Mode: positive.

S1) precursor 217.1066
- major [25-100%]: 111.0440 [C6H7O2+] / 155.0702 [C8H11O3+ (loss of C2H6O2)] / 173.0808 [C8H13O4+ (loss of C2H4O)] / 217.1059 [C10H17O5+ (precursor)]
- moderate [5-25%]: 89.0597 [C4H9O2+] / 101.0596 [C5H9O2+] / 129.0545 [C6H9O3+ (loss of C4H8O2)] / 199.0964 [C10H15O4+ (loss of H2O)]
- minor [0-5%]: 83.0491 [C5H7O+] / 83.0856 [C6H11+]
Annotation?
The ion is C10H17O5+. Retention time: 13.3 min.

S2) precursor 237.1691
- major [25-100%]: 59.0493 [C3H7O+] / 103.0753 [C5H11O2+]
- moderate [5-25%]: 177.0917 / 177.1273 / 191.1067 / 194.0963 / 219.0486 / 219.1009 / 219.1376 / 223.0635
What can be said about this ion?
Likely formula C11H24O5 ([M+H]+, ion C11H25O5+). Likely class: Organooxygen compounds. Retention time: 12.9 min.

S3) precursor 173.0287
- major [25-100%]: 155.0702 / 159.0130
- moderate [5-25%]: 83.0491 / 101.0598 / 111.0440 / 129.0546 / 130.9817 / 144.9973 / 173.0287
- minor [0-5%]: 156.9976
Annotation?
Not annotated. Retention time: 13.5 min.

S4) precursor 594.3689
- major [25-100%]: 89.0597 [C4H9O2+] / 133.0858 [C6H13O3+]
- moderate [5-25%]: 87.0440 [C4H7O2+] / 101.0597 [C5H9O2+] / 145.0859 [C7H13O3+] / 177.1120 [C8H17O4+]
- minor [0-5%]: 57.0336 / 107.0701 / 131.0701 / 189.1121
Identity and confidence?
Likely formula C25H52O14 ([M+NH4]+, ion C25H56NO14+). Likely class: Glycerolipids. Retention time: 12.5 min.
Structure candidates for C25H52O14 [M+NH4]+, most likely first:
OCCOCCOCCOCCOCCOCCOCC(O)COCCOCCOCCOCCOCCO (in silico): 7%
OCCOCCOCCOCCOCCOCCOCCOCCOCCOCCOCCOCC(O)CO (in silico): 5%
COC(O)COCCOCCOCCOCCOCCOCCOCCOCCOCCOCCOCCO: 4%
OCCOCCOCCOCCOCCOCCOCCOCC(O)COCCOCCOCCOCCO (in silico): 3%
other: 81%

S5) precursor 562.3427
- major [25-100%]: 87.0440 [C4H7O2+] / 89.0597 [C4H9O2+] / 133.0858 [C6H13O3+]
- moderate [5-25%]: 113.0596 [C6H9O2+] / 131.0702 [C6H11O3+] / 177.1120 [C8H17O4+]
- minor [0-5%]: 73.0283 / 107.0702 / 175.0964 / 219.1225
Annotation?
Likely formula C24H48O13 ([M+NH4]+, ion C24H52NO13+). Retention time: 13.5 min.
Structure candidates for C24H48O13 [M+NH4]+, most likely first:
COC(=O)CCOCCOCCOCCOCCOCCOCCOCCOCCOCCOCCO: 40%
O=C(O)CCCOCCOCCOCCOCCOCCOCCOCCOCCOCCOCCO (in silico): 4%
other: 56%

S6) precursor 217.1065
- major [25-100%]: 111.0440 [C6H7O2+] / 155.0702 [C8H11O3+ (loss of C2H6O2)] / 173.0808 [C8H13O4+ (loss of C2H4O)] / 217.1061 [C10H17O5+ (precursor)]
- moderate [5-25%]: 72.0444 / 83.0491 [C5H7O+] / 89.0597 [C4H9O2+] / 101.0597 [C5H9O2+] / 129.0545 [C6H9O3+ (loss of C4H8O2)] / 199.0964 [C10H15O4+ (loss of H2O)]
What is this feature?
The ion is C10H17O5+. Retention time: 12.5 min.

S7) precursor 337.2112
- major [25-100%]: 98.0965 [C6H12N+] / 116.1070 [C6H14NO+] / 319.2010 [C18H27N2O3+ (loss of H2O)] / 337.2117 [C18H29N2O4+ (precursor)]
- moderate [5-25%]: 56.0497 [C3H6N+] / 72.0808 [C4H10N+] / 74.0600 [C3H8NO+] / 260.1277 [C15H18NO3+ (loss of C3H11NO)]
- minor [0-5%]: 218.1172 [C13H16NO2+] / 222.1123
What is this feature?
Putatively Acebutolol (C18H28N2O4, [M+H]+): CCCC(=O)Nc1ccc(OCC(O)CNC(C)C)c(C(C)=O)c1. Retention time: 12.4 min.

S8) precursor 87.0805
- major [25-100%]: 69.0699 [C5H9+ (loss of H2O)] / 87.0805 [C5H11O+ (precursor)]
- moderate [5-25%]: 55.0179 / 55.0544 [C4H7+ (loss of CH4O)] / 58.0385 / 59.0492 [C3H7O+ (loss of C2H4)] / 69.0335 / 72.9876 / 79.0749
What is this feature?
Likely formula C5H10O ([M+H]+, ion C5H11O+). Retention time: 13.2 min.
Structure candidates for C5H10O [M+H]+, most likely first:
Pentanal, CCCCC=O: 37%
Isovaleraldehyde, CC(C)CC=O: 7%
2-methylbutanal, CCC(C)C=O: 6%
2-methyl-3-buten-2-ol, C=CC(C)(C)O: 5%
other: 45%

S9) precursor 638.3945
- major [25-100%]: 89.0597 [C4H9O2+] / 133.0859 [C6H13O3+]
- moderate [5-25%]: 87.0441 [C4H7O2+] / 101.0597 [C5H9O2+] / 145.0858 [C7H13O3+] / 177.1120 [C8H17O4+]
- minor [0-5%]: 99.0440 / 107.0703 / 131.0700 / 189.1121
Best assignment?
Likely formula C27H56O15 ([M+NH4]+, ion C27H60NO15+). Likely class: Glycerolipids. Retention time: 12.8 min.
Structure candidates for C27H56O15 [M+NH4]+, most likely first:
OCCOCCOCCOCCOCCOCCOCCOCCOCCOCCOCCOCOCCOCCO: 11%
OCCOCCOCCOCCOCCOCCOCC(O)COCCOCCOCCOCCOCCOCCO (in silico): 10%
other: 79%

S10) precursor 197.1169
- major [25-100%]: 135.1167 [C10H15+ (loss of CH2O3)] / 179.1066 [C11H15O2+ (loss of H2O)] / 197.1170 [C11H17O3+ (precursor)]
- moderate [5-25%]: 101.0790 / 107.0855 [C8H11+ (loss of C3H6O3)] / 115.0946 / 133.1011 [C10H13+ (loss of CH2O2 + H2O)] / 137.0960 [C9H13O+ (loss of C2H4O2)] / 161.0960 [C11H13O+ (loss of 2 H2O)]
- minor [0-5%]: 151.1116 [C10H15O+ (loss of CH2O2)]
What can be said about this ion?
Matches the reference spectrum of Loliolide. Formula C11H16O3, ion [M+H]+, structure CC1(C)CC(O)CC2(C)OC(=O)C=C12. Retention time: 13.3 min.

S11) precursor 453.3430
- major [25-100%]: 435.3322 [C24H43N4O3+ (loss of H2O)] / 453.3429 [C24H45N4O4+ (precursor)]
- moderate [5-25%]: 100.1121 [C6H14N+] / 209.1646 [C12H21N2O+] / 210.1487 [C12H20NO2+] / 226.1912 [C12H24N3O+] / 336.2274 [C18H30N3O3+]
- minor [0-5%]: 326.2792 [C18H36N3O2+] / 335.2434 / 417.3217 [C24H41N4O2+ (loss of 2 H2O)]
What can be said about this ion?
The ion is C24H45N4O4+. Likely class: Lactams. Retention time: 13.5 min.

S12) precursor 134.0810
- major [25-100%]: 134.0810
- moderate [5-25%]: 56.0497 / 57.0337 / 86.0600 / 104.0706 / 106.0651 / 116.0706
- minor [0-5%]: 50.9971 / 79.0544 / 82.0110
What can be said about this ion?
Unknown. Retention time: 13.1 min.

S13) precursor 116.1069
- major [25-100%]: 56.0496 [C3H6N+ (loss of C3H8O)] / 60.0445 [C2H6NO+ (loss of C4H8)] / 84.0443 / 88.0756 [C4H10NO+ (loss of C2H4)] / 116.1069 [C6H14NO+ (precursor)]
- moderate [5-25%]: 57.0700 [C4H9+ (loss of C2H5NO)] / 70.0651 [C4H8N+ (loss of C2H6O)] / 71.0491 [C4H7O+ (loss of C2H7N)] / 74.0964 [C4H12N+ (loss of C2H2O)] / 99.0440
Which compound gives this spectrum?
The ion is C6H14NO+. Retention time: 12.2 min.

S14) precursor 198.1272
- major [25-100%]: 91.0542 [C7H7+]
- moderate [5-25%]: 100.0757 / 114.0915 / 170.0480 / 180.0325 / 181.1012 [C14H13+ (loss of NH3)] / 198.1277 [C14H16N+ (precursor)]
- minor [0-5%]: 106.0651 [C7H8N+ (loss of C7H8)] / 152.0376 / 180.1098
Which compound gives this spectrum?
The ion is C14H16N+. Retention time: 12.6 min.

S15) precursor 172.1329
- major [25-100%]: 67.0542 [C5H7+] / 109.1011 [C8H13+ (loss of CH5NO2)] / 158.0167
- moderate [5-25%]: 59.0492 [C3H7O+] / 89.0708 / 119.0854 [C9H11+ (loss of 2 H2O + NH3)] / 137.0961 [C9H13O+ (loss of H2O + NH3)] / 154.0332 / 155.1065 [C9H15O2+ (loss of NH3)] / 172.1330 [C9H18NO2+ (precursor)]
What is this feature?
The ion is C9H18NO2+. Retention time: 12.8 min.

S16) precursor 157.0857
- major [25-100%]: 97.0648 [C6H9O+ (loss of C2H4O2)] / 139.0753 [C8H11O2+ (loss of H2O)] / 157.0840
- moderate [5-25%]: 58.0653 / 69.0698 [C5H9+ (loss of C3H4O3)] / 93.0699 [C7H9+ (loss of CH2O2 + H2O)] / 97.1012 / 99.0440 [C5H7O2+ (loss of C3H6O)] / 111.0806 [C7H11O+ (loss of CH2O2)] / 139.1117
What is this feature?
The ion is C8H13O3+. Retention time: 12.5 min.

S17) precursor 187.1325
- major [25-100%]: 67.0543 [C5H7+] / 109.1012 [C8H13+ (loss of C2H6O3)] / 173.1171 [C9H17O3+ (loss of CH2)]
- moderate [5-25%]: 81.0699 [C6H9+] / 88.0215 / 95.0855 [C7H11+ (loss of C3H8O3)] / 119.0856 [C9H11+ (loss of CH8O3)] / 137.0961 [C9H13O+ (loss of CH6O2)] / 155.1066 [C9H15O2+ (loss of CH4O)]
- minor [0-5%]: 172.9925
Identity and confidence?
Likely formula C10H18O3 ([M+H]+, ion C10H19O3+). Retention time: 12.9 min.
Structure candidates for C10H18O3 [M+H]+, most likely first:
Methyl 9-oxononanoate, COC(=O)CCCCCCCC=O: 33%
other: 67%

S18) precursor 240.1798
- major [25-100%]: 59.0493 [C3H7O+] / 103.0753 [C5H11O2+]
- moderate [5-25%]: 147.1015 [C7H15O3+ (loss of C3H11NO2)] / 223.1538 [C10H23O5+ (loss of NH3)]
- minor [0-5%]: 89.0597 / 133.0860
Which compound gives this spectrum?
[M+NH4]+ of C10H22O5: Tetraglyme, COCCOCCOCCOCCOC. Retention time: 11.8 min.
Structure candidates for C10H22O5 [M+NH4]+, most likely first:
Tetraglyme, COCCOCCOCCOCCOC: 99%
other: 1%

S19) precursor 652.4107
- major [25-100%]: 89.0597 [C4H9O2+] / 133.0858 [C6H13O3+]
- moderate [5-25%]: 87.0441 [C4H7O2+] / 177.1120 [C8H17O4+]
- minor [0-5%]: 73.0648 [C4H9O+] / 103.0389 / 107.0702 / 117.0910 [C6H13O2+] / 131.0702 [C6H11O3+] / 175.0963 [C8H15O4+]
Identity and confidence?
Tentative: HO-PEG14-OH (C28H58O15, [M+NH4]+), OCCOCCOCCOCCOCCOCCOCCOCCOCCOCCOCCOCCOCCOCCO, or a close isomer. Retention time: 13.2 min.

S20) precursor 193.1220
- major [25-100%]: 83.0491 [C5H7O+] / 109.0648 [C7H9O+ (loss of C5H8O)] / 193.1223 [C12H17O2+ (precursor)]
- moderate [5-25%]: 59.0493 [C3H7O+] / 93.0699 [C7H9+] / 133.1010 [C10H13+ (loss of C2H4O2)] / 135.0804 [C9H11O+ (loss of C3H6O)] / 137.0594 [C8H9O2+ (loss of C4H8)] / 151.1118 [C10H15O+ (loss of C2H2O)] / 175.1118 [C12H15O+ (loss of H2O)]
Annotation?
The ion is C12H17O2+. Retention time: 11.7 min.

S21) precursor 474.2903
- major [25-100%]: 89.0597 [C4H9O2+] / 133.0859 [C6H13O3+]
- moderate [5-25%]: 87.0441 [C4H7O2+] / 113.0596 [C6H9O2+] / 177.1122 [C8H17O4+]
- minor [0-5%]: 71.0491 / 73.0648 / 131.0705 [C6H11O3+] / 175.0965 / 219.1227
Which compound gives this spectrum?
Likely formula C20H40O11 ([M+NH4]+, ion C20H44NO11+). Retention time: 13.1 min.
Structure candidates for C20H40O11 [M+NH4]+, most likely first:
O=C(O)CCCOCCOCCOCCOCCOCCOCCOCCOCCO (in silico): 7%
COC(=O)CCOCCOCCOCCOCCOCCOCCOCCOCCO: 6%
other: 87%

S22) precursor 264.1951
- major [25-100%]: 58.0653 [C3H8N+ dimethyliminium]
- moderate [5-25%]: 201.1273 [C14H17O+ (loss of C2H9NO)] / 246.1848 [C16H24NO+ (loss of H2O)] / 264.1953 [C16H26NO2+ (precursor)]
- minor [0-5%]: 107.0490 [C7H7O+] / 133.0647 [C9H9O+]
Annotation?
Desvenlafaxine, C16H25NO2, [M+H]+, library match (level 2). SMILES CN(C)CC(c1ccc(O)cc1)C1(O)CCCCC1. Retention time: 12.3 min.

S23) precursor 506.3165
- major [25-100%]: 89.0597 [C4H9O2+] / 133.0858 [C6H13O3+]
- moderate [5-25%]: 87.0441 [C4H7O2+] / 101.0597 / 145.0858 / 177.1121 [C8H17O4+] / 189.1120
- minor [0-5%]: 57.0337 / 107.0703 / 195.1226
Which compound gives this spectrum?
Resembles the [M+NH4]+ spectrum of undecaethylene glycol (OCCOCCOCCOCCOCCOCCOCCOCCOCCOCCOCCO, m/z 520.3328); the precursor differs by -CH2. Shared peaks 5, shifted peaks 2. Ion C21H48NO12+, neutral C21H44O12. Likely change: one CH2 fewer (demethylated form or lower homolog). Treat the relationship as a lead only. Retention time: 12.0 min.

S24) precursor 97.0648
- major [25-100%]: 97.0648 [C6H9O+ (precursor)]
- moderate [5-25%]: 55.0180 [C3H3O+ (loss of C3H6)] / 69.0447 / 69.0699 [C5H9+ (loss of CO)] / 79.0541 [C6H7+ (loss of H2O)]
- minor [0-5%]: 53.0023 [C3HO+ (loss of C3H8)] / 55.0544 [C4H7+ (loss of C2H2O)] / 67.0543 [C5H7+ (loss of CH2O)] / 69.0334 [C4H5O+ (loss of C2H4)] / 84.0965
Identity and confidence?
Likely formula C6H8O ([M+H]+, ion C6H9O+). Retention time: 13.3 min.
Structure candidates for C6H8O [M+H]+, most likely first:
2-cyclohexen-1-one, O=C1C=CCCC1: 25%
3-methyl-2-cyclopenten-1-one, CC1=CC(=O)CC1: 11%
CC1=CCCC1=O: 6%
other: 58%

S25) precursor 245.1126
- major [25-100%]: 197.0920 [C9H13N2O3+ (loss of CH4O2)] / 200.0917 [C9H14NO4+ (loss of CH3NO)] / 215.1024 [C9H15N2O4+ (loss of CH2O)] / 245.1134 [C10H17N2O5+ (precursor)]
- moderate [5-25%]: 114.0548 [C5H8NO2+] / 115.0389 [C5H7O3+] / 132.0654 [C5H10NO3+] / 213.1096
- minor [0-5%]: 87.0440 [C4H7O2+] / 111.0552 [C5H7N2O+]
Annotation?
Formula only (level 4): C10H16N2O5, [M+H]+. Retention time: 12.0 min.

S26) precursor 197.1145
- major [25-100%]: 139.0728 [C6H12NaO2+ (loss of C3H6O)] / 197.1148 [C9H18NaO3+ (precursor)]
- moderate [5-25%]: 101.0790 / 137.0961 [C9H13O+ (loss of H5NaO2)] / 179.1066
- minor [0-5%]: 81.0311 [C3H6NaO+] / 100.0758 / 115.0947 / 135.1168 / 155.1067 [C9H15O2+ (loss of H3NaO)]
What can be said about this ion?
Likely formula C9H18O3 ([M+Na]+, ion C9H18NaO3+). Retention time: 11.8 min.
Structure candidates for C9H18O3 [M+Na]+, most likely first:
2,4,6-Triethyl-1,3,5-trioxane, CCC1OC(CC)OC(CC)O1: 22%
1-hydroxypropyl hexanoate, CCCCCC(=O)OC(O)CC: 12%
2,6-dihydroxy-2,6-dimethylheptan-4-one, CC(C)(O)CC(=O)CC(C)(C)O: 5%
4,6-dihydroxy-4,6-dimethylheptan-2-one, CC(=O)CC(C)(O)CC(C)(C)O: 3%
other: 58%

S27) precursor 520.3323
- major [25-100%]: 89.0597 [C4H9O2+] / 133.0858 [C6H13O3+]
- moderate [5-25%]: 87.0441 [C4H7O2+] / 177.1120 [C8H17O4+]
- minor [0-5%]: 73.0647 [C4H9O+] / 107.0702 / 131.0703 [C6H11O3+] / 175.0964 [C8H15O4+]
Best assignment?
[M+NH4]+ of undecaethylene glycol (C22H46O12); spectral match. OCCOCCOCCOCCOCCOCCOCCOCCOCCOCCOCCO. Retention time: 12.6 min.

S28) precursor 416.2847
- major [25-100%]: 89.0597 [C4H9O2+] / 133.0858 [C6H13O3+]
- moderate [5-25%]: 59.0493 [C3H7O+] / 87.0440 [C4H7O2+] / 103.0753 [C5H11O2+] / 147.1012 [C7H15O3+] / 177.1120 [C8H17O4+] / 273.1226
- minor [0-5%]: 107.0702 / 222.1485 [C13H20NO2+]
Best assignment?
Likely formula C18H38O9 ([M+NH4]+, ion C18H42NO9+). Likely class: Organooxygen compounds. Retention time: 13.3 min.
Structure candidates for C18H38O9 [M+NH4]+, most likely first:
CC(O)COC(C)COCCOCCOCCOCCOCCOCCO (in silico): 13%
COCCOCCOCCOCCOCCOCCOCCOCCCO: 5%
COCCOCCOCCOCCOCCOCCOCCOCCOC: 5%
CC(CO)OCC(C)OCCOCCOCCOCCOCCOCCO (in silico): 3%
other: 74%

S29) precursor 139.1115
- major [25-100%]: 69.0335 [C4H5O+ (loss of C5H10)] / 139.1117 [C9H15O+ (precursor)]
- moderate [5-25%]: 83.0492 [C5H7O+ (loss of C4H8)] / 93.0698 [C7H9+ (loss of C2H6O)] / 97.0648 [C6H9O+ (loss of C3H6)] / 121.1012 [C9H13+ (loss of H2O)] / 125.0708
- minor [0-5%]: 69.0700 / 79.0542 [C6H7+ (loss of C3H8O)] / 122.0474
Best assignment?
Tentative: Isophorone (C9H14O, [M+H]+), CC1=CC(=O)CC(C)(C)C1, or a close isomer. Retention time: 11.9 min.

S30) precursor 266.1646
- major [25-100%]: 72.0808 [C4H10N+] / 195.0917 [C13H11N2+ (loss of C4H9N)] / 266.1647 [C17H20N3+ (precursor)]
- moderate [5-25%]: 209.1075 [C14H13N2+ (loss of C3H7N)]
- minor [0-5%]: 58.0652 / 136.0238 / 223.1222 [C15H15N2+ (loss of C2H5N)] / 235.1227 [C16H15N2+ (loss of CH5N)] / 252.0212 / 264.1487
What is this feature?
[M+H]+ of Mirtazapine (C17H19N3); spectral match. CN1CCN2c3ncccc3Cc3ccccc3C2C1. Retention time: 12.3 min.

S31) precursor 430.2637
- major [25-100%]: 89.0597 [C4H9O2+] / 133.0859 [C6H13O3+]
- moderate [5-25%]: 87.0441 [C4H7O2+] / 113.0596 [C6H9O2+] / 177.1121 [C8H17O4+]
- minor [0-5%]: 73.0284 / 107.0701 / 131.0702 [C6H11O3+] / 175.0963 / 395.2271
Which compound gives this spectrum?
Likely formula C18H36O10 ([M+NH4]+, ion C18H40NO10+). Retention time: 12.8 min.
Structure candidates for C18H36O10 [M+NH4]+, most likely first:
O=C(O)CCCOCCOCCOCCOCCOCCOCCOCCO (in silico): 8%
COC(=O)CCOCCOCCOCCOCCOCCOCCOCCO: 8%
O=CCOCCOCCOCCOCCOCCOCCOCCOCCO (in silico): 4%
other: 80%

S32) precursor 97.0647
- major [25-100%]: 97.0648 [C6H9O+ (precursor)]
- moderate [5-25%]: 69.0446 / 69.0699 [C5H9+ (loss of CO)] / 79.0542 [C6H7+ (loss of H2O)]
- minor [0-5%]: 53.0388 [C4H5+ (loss of C2H4O)] / 55.0180 [C3H3O+ (loss of C3H6)] / 55.0544 [C4H7+ (loss of C2H2O)] / 67.0542 [C5H7+ (loss of CH2O)] / 69.0334 [C4H5O+ (loss of C2H4)] / 95.0491
Annotation?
The ion is C6H9O+. Retention time: 12.5 min.

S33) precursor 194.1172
- major [25-100%]: 166.1226 [C10H16NO+ (loss of CO)] / 194.1175 [C11H16NO2+ (precursor)]
- moderate [5-25%]: 97.1012 [C7H13+ (loss of C4H3NO2)] / 98.0601 [C5H8NO+ (loss of C6H8O)] / 124.1120 [C8H14N+ (loss of C3H2O2)] / 138.1277 [C9H16N+ (loss of C2O2)] / 152.1069 [C9H14NO+ (loss of C2H2O)]
- minor [0-5%]: 55.0544 [C4H7+] / 135.0441 [C8H7O2+ (loss of C3H9N)] / 176.0916
What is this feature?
The ion is C11H16NO2+. Retention time: 13.4 min.

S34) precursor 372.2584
- major [25-100%]: 89.0597 [C4H9O2+] / 133.0859 [C6H13O3+]
- moderate [5-25%]: 59.0492 [C3H7O+] / 91.0575 / 103.0754 [C5H11O2+] / 147.1018 [C7H15O3+] / 160.1122 [C11H14N+] / 177.1124 [C8H17O4+] / 222.1488 / 310.2011
Identity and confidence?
Likely formula C16H34O8 ([M+NH4]+, ion C16H38NO8+). Retention time: 12.9 min.
Structure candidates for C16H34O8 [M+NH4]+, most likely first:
COCCOCCOCCOCCOCCOCCOCCOC: 8%
CC(O)COC(C)COCCOCCOCCOCCOCCO (in silico): 6%
OCCCOCCOCCOCCOCCOCCOCCCO: 4%
other: 82%

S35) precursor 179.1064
- major [25-100%]: 179.1066 [C11H15O2+ (precursor)]
- moderate [5-25%]: 107.0855 [C8H11+ (loss of C3H4O2)] / 133.1011 [C10H13+ (loss of CH2O2)] / 161.0959 [C11H13O+ (loss of H2O)]
- minor [0-5%]: 93.0699 [C7H9+ (loss of C4H6O2)] / 119.0855 [C9H11+ (loss of C2H4O2)] / 137.0597 [C8H9O2+ (loss of C3H6)] / 137.0960 [C9H13O+ (loss of C2H2O)] / 151.1118 [C10H15O+ (loss of CO)] / 161.0593
What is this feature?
The ion is C11H15O2+. Retention time: 13.4 min.

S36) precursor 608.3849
- major [25-100%]: 89.0597 [C4H9O2+] / 133.0858 [C6H13O3+]
- moderate [5-25%]: 87.0441 [C4H7O2+] / 177.1120 [C8H17O4+]
- minor [0-5%]: 73.0648 [C4H9O+] / 103.0390 / 107.0702 / 117.0910 [C6H13O2+] / 131.0702 / 175.0965
Best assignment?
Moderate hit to HO-PEG13-OH, OCCOCCOCCOCCOCCOCCOCCOCCOCCOCCOCCOCCOCCO; C26H54O14 as [M+NH4]+. The formula is firmer than the structure. Retention time: 13.0 min.

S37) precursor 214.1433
- major [25-100%]: 141.0004 / 158.0269 / 196.1332 [C11H18NO2+ (loss of H2O)]
- moderate [5-25%]: 95.0492 [C6H7O+] / 126.0912 [C7H12NO+ (loss of C4H8O2)] / 178.1227 [C11H16NO+ (loss of 2 H2O)] / 196.0635 / 214.1432 [C11H20NO3+ (precursor)]
- minor [0-5%]: 57.0700 [C4H9+] / 83.0857
What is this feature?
The ion is C11H20NO3+. Retention time: 13.4 min.

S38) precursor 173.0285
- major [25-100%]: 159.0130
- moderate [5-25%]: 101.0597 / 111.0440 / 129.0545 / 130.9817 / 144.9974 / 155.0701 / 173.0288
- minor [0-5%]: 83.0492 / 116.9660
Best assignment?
No annotation. Retention time: 12.6 min.

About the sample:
Acquired on: Q Exactive HF
Setting: river, Luxembourg monitoring
Extract: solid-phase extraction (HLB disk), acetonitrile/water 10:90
Material: river surface water
Method: LC-HRMS Q Exactive HF, positive mode
Study: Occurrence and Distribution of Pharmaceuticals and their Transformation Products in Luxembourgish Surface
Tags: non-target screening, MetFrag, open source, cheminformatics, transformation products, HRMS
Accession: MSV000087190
